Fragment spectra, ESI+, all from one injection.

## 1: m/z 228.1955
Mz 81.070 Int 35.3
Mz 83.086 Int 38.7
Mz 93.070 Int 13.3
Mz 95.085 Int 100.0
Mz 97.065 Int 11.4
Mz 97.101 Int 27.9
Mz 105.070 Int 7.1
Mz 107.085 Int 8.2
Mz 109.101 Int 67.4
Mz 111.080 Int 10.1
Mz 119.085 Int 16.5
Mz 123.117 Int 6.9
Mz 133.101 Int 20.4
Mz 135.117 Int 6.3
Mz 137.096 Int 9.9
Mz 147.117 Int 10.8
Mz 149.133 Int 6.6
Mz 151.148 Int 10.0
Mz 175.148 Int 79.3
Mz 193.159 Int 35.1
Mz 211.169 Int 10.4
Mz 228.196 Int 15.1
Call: Ion formula C13H26NO2+; adduct and structure open. Likely class: Fatty Acyls. (p = 1.00). Eluted at 226 s.
Fragment ions: 81.070: C6H9+ (loss of C7H17NO2); 83.086: C6H11+ (loss of C7H15NO2); 93.070: C7H9+ (loss of C6H17NO2); 95.085: C7H11+ (loss of C6H15NO2); 97.065: C6H9O+ (loss of C7H17NO); 97.101: C7H13+ (loss of C6H13NO2); 105.070: C8H9+ (loss of C5H17NO2); 107.085: C8H11+ (loss of C5H15NO2); 109.101: C8H13+ (loss of C5H13NO2); 111.080: C7H11O+ (loss of C6H15NO); 119.085: C9H11+ (loss of C4H15NO2); 123.117: C9H15+ (loss of C4H11NO2); 133.101: C10H13+ (loss of C3H13NO2); 135.117: C10H15+ (loss of C3H11NO2); 147.117: C11H15+ (loss of C2H11NO2); 149.133: C11H17+ (loss of C2H9NO2); 151.148: C11H19+ (loss of C2H7NO2); 175.148: C13H19+ (loss of 2 H2O + NH3); 193.159: C13H21O+ (loss of H2O + NH3); 211.169: C13H23O2+ (loss of NH3); 228.196: precursor

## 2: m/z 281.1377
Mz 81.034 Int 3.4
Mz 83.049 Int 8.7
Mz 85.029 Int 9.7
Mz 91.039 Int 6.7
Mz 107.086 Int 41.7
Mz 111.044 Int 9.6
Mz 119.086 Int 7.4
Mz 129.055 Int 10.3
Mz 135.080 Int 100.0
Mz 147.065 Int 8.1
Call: Ion formula C15H21O5+; adduct and structure open. (p = 0.99). Eluted at 270 s.
Fragment ions: 83.049: C5H7O+ (loss of C10H14O4); 85.029: C4H5O2+ (loss of C11H16O3); 91.039: C3H7O3+ (loss of C12H14O2); 107.086: C8H11+ (loss of C7H10O5); 111.044: C6H7O2+ (loss of C9H14O3); 119.086: C9H11+ (loss of C6H10O5); 129.055: C6H9O3+ (loss of C9H12O2); 135.080: C9H11O+ (loss of C6H10O4); 147.065: C6H11O4+ (loss of C9H10O)
Candidates for C15H22O6 [M+H-H2O]+, with the chance of each: Cc1ccc(C2OC(CO)C(O)C(C(O)CO)O2)cc1C (9%); Cc1ccc(C2OCC(O)C(C(O)C(O)CO)O2)c(C)c1 (5%); other (86%)

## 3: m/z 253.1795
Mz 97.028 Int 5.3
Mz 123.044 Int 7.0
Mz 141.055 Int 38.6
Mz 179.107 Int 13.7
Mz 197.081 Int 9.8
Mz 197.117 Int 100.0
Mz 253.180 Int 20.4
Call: Likely formula C15H24O3 ([M+H]+, ion C15H25O3+). (p = 0.93). Eluted at 281 s.
Fragment ions: 97.028: C5H5O2+ (loss of C10H20O); 123.044: C7H7O2+ (loss of C8H18O); 141.055: C7H9O3+ (loss of C8H16); 179.107: C11H15O2+ (loss of C4H10O); 197.117: C11H17O3+ (loss of C4H8); 253.180: precursor
Candidates for C15H24O3 [M+H]+, with the chance of each: 5,7-ditert-butyl-8-oxabicyclo[3.2.1]octane-3,6-dione, CC(C)(C)C1C(=O)C2(C(C)(C)C)CC(=O)CC1O2 (9%); CC(C)(C)CC(=O)C=CC=CC(=O)OC(C)(C)C (in silico) (4%); other (87%)

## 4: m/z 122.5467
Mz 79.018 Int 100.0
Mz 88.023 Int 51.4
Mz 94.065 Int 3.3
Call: No annotation. Eluted at 220 s.

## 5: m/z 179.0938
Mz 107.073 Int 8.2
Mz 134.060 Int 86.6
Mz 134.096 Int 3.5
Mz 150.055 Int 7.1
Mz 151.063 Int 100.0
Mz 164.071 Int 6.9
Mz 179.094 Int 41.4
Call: Unassigned. Eluted at 256 s.

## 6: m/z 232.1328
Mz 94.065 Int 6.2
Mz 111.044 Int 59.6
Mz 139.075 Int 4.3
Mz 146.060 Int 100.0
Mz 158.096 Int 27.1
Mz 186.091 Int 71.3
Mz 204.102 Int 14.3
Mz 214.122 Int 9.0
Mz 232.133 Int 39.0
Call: Likely formula C14H17NO2 ([M+H]+, ion C14H18NO2+). (p = 0.72). Eluted at 234 s.
Fragment ions: 94.065: C6H8N+ (loss of C8H10O2); 111.044: C6H7O2+ (loss of C8H11N); 139.075: C8H11O2+ (loss of C6H7N); 146.060: C9H8NO+ (loss of C5H10O); 158.096: C11H12N+ (loss of C3H6O2); 186.091: C12H12NO+ (loss of C2H6O); 204.102: C12H14NO2+ (loss of C2H4); 214.122: C14H16NO+ (loss of H2O); 232.133: precursor

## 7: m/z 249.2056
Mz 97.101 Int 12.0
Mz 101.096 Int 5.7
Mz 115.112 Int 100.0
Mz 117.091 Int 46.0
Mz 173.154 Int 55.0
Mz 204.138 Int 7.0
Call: Ion formula C13H29O4+; adduct and structure open. Likely class: Organooxygen compounds. (p = 1.00). Eluted at 225 s.
Fragment ions: 97.101: C7H13+ (loss of C6H16O4); 101.096: C6H13O+ (loss of C7H16O3); 115.112: C7H15O+ (loss of C6H14O3); 117.091: C6H13O2+ (loss of C7H16O2); 173.154: C10H21O2+ (loss of C3H8O2)

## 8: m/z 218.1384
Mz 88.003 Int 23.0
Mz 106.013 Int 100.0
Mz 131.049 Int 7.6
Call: Ion formula C10H20NO4+; adduct and structure open. (p = 0.99). Eluted at 239 s.
Fragment ions: 88.003: C2H2NO3+ (loss of C8H18O); 106.013: C2H4NO4+ (loss of C8H16)

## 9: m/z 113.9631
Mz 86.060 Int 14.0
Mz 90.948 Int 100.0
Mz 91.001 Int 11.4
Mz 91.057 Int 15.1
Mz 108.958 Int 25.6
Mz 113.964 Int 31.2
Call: Unassigned. Eluted at 255 s.

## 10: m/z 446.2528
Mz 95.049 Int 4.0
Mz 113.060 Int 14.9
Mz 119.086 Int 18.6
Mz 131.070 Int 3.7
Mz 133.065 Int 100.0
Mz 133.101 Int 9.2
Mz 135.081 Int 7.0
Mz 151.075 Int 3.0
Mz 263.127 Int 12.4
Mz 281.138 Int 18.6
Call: Ion formula C25H36NO6+; adduct and structure open. (p = 0.99). Eluted at 286 s.
Fragment ions: 113.060: C6H9O2+; 119.086: C9H11+; 133.065: C9H9O+; 133.101: C10H13+; 135.081: C9H11O+; 263.127: C15H19O4+ (loss of C10H17NO2); 281.138: C15H21O5+ (loss of C10H15NO)

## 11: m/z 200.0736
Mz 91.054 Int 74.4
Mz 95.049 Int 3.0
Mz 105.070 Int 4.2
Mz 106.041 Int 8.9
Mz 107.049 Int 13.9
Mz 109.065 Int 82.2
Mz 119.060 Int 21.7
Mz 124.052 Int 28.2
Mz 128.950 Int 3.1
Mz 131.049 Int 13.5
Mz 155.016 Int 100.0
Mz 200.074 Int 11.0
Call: Ion formula C9H14NO2S+; adduct and structure open. Likely class: Benzene and substituted derivatives. (p = 1.00). Eluted at 212 s.
Fragment ions: 91.054: C7H7+ (loss of C2H7NO2S); 105.070: C8H9+ (loss of CH5NO2S); 107.049: C7H7O+ (loss of C2H7NOS); 109.065: C7H9O+ (loss of C2H5NOS); 124.052: C7H8O2+•; 131.049: C9H7O+ (loss of H7NOS); 155.016: C7H7O2S+ (loss of C2H7N); 200.074: precursor

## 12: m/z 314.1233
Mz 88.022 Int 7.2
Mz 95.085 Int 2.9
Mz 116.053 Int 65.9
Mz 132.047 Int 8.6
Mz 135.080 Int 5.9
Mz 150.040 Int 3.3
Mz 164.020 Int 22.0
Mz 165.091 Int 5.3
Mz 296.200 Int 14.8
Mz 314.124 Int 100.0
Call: No confident match or formula. Eluted at 245 s.

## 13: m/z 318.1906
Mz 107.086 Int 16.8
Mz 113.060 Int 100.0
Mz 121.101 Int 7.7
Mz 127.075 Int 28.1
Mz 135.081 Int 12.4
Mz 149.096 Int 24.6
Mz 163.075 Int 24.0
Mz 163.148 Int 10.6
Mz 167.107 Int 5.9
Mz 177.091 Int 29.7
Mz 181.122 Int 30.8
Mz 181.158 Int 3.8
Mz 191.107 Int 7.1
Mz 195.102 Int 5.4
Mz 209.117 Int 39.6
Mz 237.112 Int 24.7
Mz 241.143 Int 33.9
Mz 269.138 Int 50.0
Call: Likely formula C15H24O6 ([M+NH4]+, ion C15H28NO6+). (p = 0.96). Eluted at 259 s.
Fragment ions: 107.086: C8H11+; 113.060: C6H9O2+; 121.101: C9H13+ (loss of C6H15NO6); 127.075: C7H11O2+ (loss of C8H17NO4); 135.081: C9H11O+ (loss of C6H17NO5); 149.096: C10H13O+ (loss of C5H15NO5); 163.075: C10H11O2+ (loss of C5H17NO4); 163.148: C12H19+ (loss of C3H9NO6); 167.107: C10H15O2+ (loss of C5H13NO4); 181.122: C11H17O2+ (loss of C4H11NO4); 191.107: C12H15O2+ (loss of C3H13NO4); 209.117: C12H17O3+ (loss of C3H11NO3); 237.112: C13H17O4+ (loss of C2H11NO2); 241.143: C13H21O4+ (loss of C2H7NO2); 269.138: C14H21O5+ (loss of CH7NO)

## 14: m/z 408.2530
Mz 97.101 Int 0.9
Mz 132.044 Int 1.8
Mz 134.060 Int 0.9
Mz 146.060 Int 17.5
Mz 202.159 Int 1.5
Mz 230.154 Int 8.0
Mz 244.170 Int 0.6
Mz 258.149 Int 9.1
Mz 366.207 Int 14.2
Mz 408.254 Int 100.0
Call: Ion formula C26H34NO3+; adduct and structure open. (p = 0.98). Eluted at 291 s.
Fragment ions: 97.101: C7H13+; 132.044: C8H6NO+; 134.060: C8H8NO+; 146.060: C9H8NO+; 202.159: C14H20N+; 230.154: C15H20NO+ (loss of C11H14O2); 258.149: C16H20NO2+ (loss of C10H14O); 366.207: C23H28NO3+ (loss of C3H6); 408.254: precursor

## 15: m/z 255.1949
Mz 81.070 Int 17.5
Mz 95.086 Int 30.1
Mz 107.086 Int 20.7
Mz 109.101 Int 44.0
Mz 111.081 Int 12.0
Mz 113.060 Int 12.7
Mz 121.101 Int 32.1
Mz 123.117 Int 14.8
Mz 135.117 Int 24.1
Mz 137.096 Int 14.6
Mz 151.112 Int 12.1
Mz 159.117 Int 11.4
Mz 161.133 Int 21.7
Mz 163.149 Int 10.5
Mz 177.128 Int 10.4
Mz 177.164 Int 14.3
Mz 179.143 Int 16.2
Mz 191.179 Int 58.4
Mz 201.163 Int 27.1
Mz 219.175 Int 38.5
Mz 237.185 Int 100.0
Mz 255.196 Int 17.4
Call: Ion formula C15H27O3+; adduct and structure open. (p = 1.00). Eluted at 252 s.
Fragment ions: 81.070: C6H9+ (loss of C9H18O3); 95.086: C7H11+ (loss of C8H16O3); 107.086: C8H11+ (loss of C7H16O3); 109.101: C8H13+ (loss of C7H14O3); 111.081: C7H11O+ (loss of C8H16O2); 113.060: C6H9O2+ (loss of C9H18O); 121.101: C9H13+ (loss of C6H14O3); 123.117: C9H15+ (loss of C6H12O3); 135.117: C10H15+ (loss of C5H12O3); 137.096: C9H13O+ (loss of C6H14O2); 151.112: C10H15O+ (loss of C5H12O2); 159.117: C12H15+ (loss of C3H12O3); 161.133: C12H17+ (loss of C3H10O3); 163.149: C12H19+ (loss of C3H8O3); 177.128: C12H17O+ (loss of C3H10O2); 177.164: C13H21+ (loss of C2H6O3); 179.143: C12H19O+ (loss of C3H8O2); 191.179: C14H23+ (loss of CH2O2 + H2O); 201.163: C15H21+ (loss of 3 H2O); 219.175: C15H23O+ (loss of 2 H2O); 237.185: C15H25O2+ (loss of H2O); 255.196: precursor

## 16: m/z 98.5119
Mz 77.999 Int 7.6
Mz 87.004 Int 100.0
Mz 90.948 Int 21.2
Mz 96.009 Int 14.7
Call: No annotation. Eluted at 255 s.

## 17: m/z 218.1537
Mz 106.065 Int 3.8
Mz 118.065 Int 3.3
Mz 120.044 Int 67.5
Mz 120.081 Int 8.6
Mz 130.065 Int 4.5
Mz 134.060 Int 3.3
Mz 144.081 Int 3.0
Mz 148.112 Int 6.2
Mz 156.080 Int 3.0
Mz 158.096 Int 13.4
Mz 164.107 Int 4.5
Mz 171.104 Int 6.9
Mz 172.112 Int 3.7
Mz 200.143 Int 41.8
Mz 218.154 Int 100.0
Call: Likely formula C14H19NO ([M+H]+, ion C14H20NO+). (p = 0.75). Eluted at 266 s.
Fragment ions: 106.065: C7H8N+ (loss of C7H12O); 118.065: C8H8N+ (loss of C6H12O); 120.044: C7H6NO+ (loss of C7H14); 120.081: C8H10N+ (loss of C6H10O); 130.065: C9H8N+ (loss of C5H12O); 134.060: C8H8NO+ (loss of C6H12); 144.081: C10H10N+ (loss of C4H10O); 148.112: C10H14N+ (loss of C4H6O); 156.080: C11H10N+ (loss of C3H10O); 158.096: C11H12N+ (loss of C3H8O); 164.107: C10H14NO+ (loss of C4H6); 171.104: C12H13N+•; 172.112: C12H14N+ (loss of C2H6O); 200.143: C14H18N+ (loss of H2O); 218.154: precursor

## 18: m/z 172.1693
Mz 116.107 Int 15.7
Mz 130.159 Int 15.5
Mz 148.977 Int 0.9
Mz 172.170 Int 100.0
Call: Likely formula C10H21NO ([M+H]+, ion C10H22NO+). (p = 0.98). Eluted at 229 s.
Fragment ions: 116.107: C6H14NO+ (loss of C4H8); 130.159: C8H20N+ (loss of C2H2O); 172.170: precursor
Candidates for C10H21NO [M+H]+, with the chance of each: N,N-Dibutylacetamide, CCCCN(CCCC)C(C)=O (17%); other (83%)

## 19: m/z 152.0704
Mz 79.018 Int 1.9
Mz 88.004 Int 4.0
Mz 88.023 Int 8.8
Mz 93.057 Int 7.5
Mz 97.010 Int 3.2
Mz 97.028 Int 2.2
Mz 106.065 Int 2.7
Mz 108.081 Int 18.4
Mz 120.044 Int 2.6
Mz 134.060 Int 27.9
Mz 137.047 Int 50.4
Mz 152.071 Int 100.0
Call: Ion formula C8H10NO2+; adduct and structure open. May be an in-source fragment. (p = 1.00). Eluted at 221 s.
Fragment ions: 93.057: C6H7N+•; 97.028: C5H5O2+ (loss of C3H5N); 106.065: C7H8N+ (loss of CH2O2); 108.081: C7H10N+ (loss of CO2); 120.044: C7H6NO+ (loss of CH4O); 134.060: C8H8NO+ (loss of H2O); 137.047: C7H7NO2+•; 152.071: precursor

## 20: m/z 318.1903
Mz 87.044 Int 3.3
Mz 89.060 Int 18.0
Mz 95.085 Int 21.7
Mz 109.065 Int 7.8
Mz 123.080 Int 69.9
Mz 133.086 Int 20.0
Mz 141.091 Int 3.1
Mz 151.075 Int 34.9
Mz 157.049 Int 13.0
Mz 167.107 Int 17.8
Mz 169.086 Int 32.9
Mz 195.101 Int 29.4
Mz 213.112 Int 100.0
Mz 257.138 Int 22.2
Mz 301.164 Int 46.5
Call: Likely formula C15H24O6 ([M+NH4]+, ion C15H28NO6+). (p = 0.86). Eluted at 216 s.
Fragment ions: 89.060: C4H9O2+; 95.085: C7H11+; 109.065: C7H9O+; 123.080: C8H11O+ (loss of C7H17NO5); 133.086: C6H13O3+ (loss of C9H15NO3); 151.075: C9H11O2+ (loss of C6H17NO4); 157.049: C7H9O4+ (loss of C8H19NO2); 167.107: C10H15O2+ (loss of C5H13NO4); 169.086: C9H13O3+ (loss of C6H15NO3); 213.112: C11H17O4+ (loss of C4H11NO2); 257.138: C13H21O5+ (loss of C2H7NO); 301.164: C15H25O6+ (loss of NH3)

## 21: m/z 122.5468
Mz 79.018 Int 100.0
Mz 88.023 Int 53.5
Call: Unassigned. Eluted at 239 s.

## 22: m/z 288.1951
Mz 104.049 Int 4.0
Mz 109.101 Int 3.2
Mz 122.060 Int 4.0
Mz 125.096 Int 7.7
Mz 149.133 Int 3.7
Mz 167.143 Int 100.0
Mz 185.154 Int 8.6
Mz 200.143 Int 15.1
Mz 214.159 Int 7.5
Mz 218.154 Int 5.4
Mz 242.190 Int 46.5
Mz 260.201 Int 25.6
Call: Ion formula C18H26NO2+; adduct and structure open. (p = 0.99). Eluted at 280 s.
Fragment ions: 104.049: C7H6N+ (loss of C11H20O2); 122.060: C7H8NO+ (loss of C11H18O); 125.096: C8H13O+ (loss of C10H13NO); 167.143: C11H19O+ (loss of C7H7NO); 185.154: C11H21O2+ (loss of C7H5N); 200.143: C14H18N+ (loss of C4H8O2); 214.159: C15H20N+ (loss of C3H6O2); 218.154: C14H20NO+ (loss of C4H6O); 242.190: C17H24N+ (loss of CH2O2); 260.201: C17H26NO+ (loss of CO)

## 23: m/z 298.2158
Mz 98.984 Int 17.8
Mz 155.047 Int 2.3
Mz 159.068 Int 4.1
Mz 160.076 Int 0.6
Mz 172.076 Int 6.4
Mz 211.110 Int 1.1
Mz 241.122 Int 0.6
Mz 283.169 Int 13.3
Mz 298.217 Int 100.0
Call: Unassigned. Eluted at 297 s.

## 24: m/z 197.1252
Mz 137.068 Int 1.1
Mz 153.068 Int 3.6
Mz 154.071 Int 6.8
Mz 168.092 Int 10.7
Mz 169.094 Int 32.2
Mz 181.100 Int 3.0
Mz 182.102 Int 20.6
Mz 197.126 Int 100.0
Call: Unknown. Eluted at 255 s.

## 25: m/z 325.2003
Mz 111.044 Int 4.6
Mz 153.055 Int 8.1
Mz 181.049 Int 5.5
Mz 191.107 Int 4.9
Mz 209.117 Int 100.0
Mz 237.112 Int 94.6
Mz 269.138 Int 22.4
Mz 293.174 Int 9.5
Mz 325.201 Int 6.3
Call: Best ion formula, uncertain: C18H29O5+. (p = 0.84). Eluted at 292 s.
Fragment ions: 111.044: C6H7O2+; 153.055: C8H9O3+ (loss of C10H20O2); 181.049: C9H9O4+ (loss of C9H20O); 191.107: C12H15O2+ (loss of C6H14O3); 209.117: C12H17O3+ (loss of C6H12O2); 237.112: C13H17O4+ (loss of C5H12O); 269.138: C14H21O5+ (loss of C4H8); 293.174: C17H25O4+ (loss of CH4O); 325.201: precursor

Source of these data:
Organism: Homo sapiens
Mass spectrometer: Q Exactive
Method: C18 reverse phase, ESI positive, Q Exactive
Material: tooth powder
Extract: methanol-water (1:1)
Clinical group: no disease reported
Project: phase2 1000 teeth
